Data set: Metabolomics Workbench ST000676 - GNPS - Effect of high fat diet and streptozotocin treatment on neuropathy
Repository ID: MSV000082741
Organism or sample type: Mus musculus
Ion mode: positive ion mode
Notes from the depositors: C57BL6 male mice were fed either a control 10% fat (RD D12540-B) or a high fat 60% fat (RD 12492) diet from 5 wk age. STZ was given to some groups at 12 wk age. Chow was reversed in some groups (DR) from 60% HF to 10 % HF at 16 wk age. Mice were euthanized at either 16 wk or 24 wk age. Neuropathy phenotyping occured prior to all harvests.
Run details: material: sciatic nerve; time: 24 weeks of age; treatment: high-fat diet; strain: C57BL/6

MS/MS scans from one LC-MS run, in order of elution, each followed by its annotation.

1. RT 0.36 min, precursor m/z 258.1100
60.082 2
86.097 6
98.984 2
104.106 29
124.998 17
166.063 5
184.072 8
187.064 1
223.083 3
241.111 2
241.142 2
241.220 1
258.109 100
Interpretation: Glycero-3-phosphocholine, C8H20NO6P, [M+H]+, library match (level 2). SMILES [O-]P(=O)(OCC[N+](C)(C)C)OCC(O)CO. Class: Glycerophospholipids.
Annotated peaks: 98.984 H4O4P+; 104.106 C5H14NO+ choline; 166.063 C5H13NO3P+ from *P(=O)([O-])OCC[N+](C)(C)C; 184.072 C5H15NO4P+ phosphocholine head group; 258.109 C8H21NO6P+ precursor

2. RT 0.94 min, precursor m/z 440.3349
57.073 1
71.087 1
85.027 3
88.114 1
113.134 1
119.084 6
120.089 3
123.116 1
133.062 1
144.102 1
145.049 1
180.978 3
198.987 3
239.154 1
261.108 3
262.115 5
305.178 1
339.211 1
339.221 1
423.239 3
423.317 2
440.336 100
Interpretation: acylcarnitine; CAR 18:2;O; C25H45NO5; [M+H]+.
Annotated peaks: 85.027 C4H5O2+; 119.084 C9H11+; 123.116 C9H15+; 144.102 C7H14NO2+; 145.049 C6H9O4+; 440.336 C25H46NO5+ precursor

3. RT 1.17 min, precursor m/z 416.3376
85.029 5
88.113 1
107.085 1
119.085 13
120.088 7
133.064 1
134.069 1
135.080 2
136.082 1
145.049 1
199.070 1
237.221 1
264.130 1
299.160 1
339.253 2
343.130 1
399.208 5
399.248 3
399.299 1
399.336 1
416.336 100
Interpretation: Composition C23H46NO5+; not identified further. (p = 0.93).
Annotated peaks: 85.029 C4H5O2+; 107.085 C8H11+; 119.085 C9H11+; 133.064 C9H9O+; 135.080 C9H11O+; 145.049 C6H9O4+; 237.221 C16H29O+; 339.253 C20H35O4+ (C3H11NO lost); 416.336 C23H46NO5+ precursor
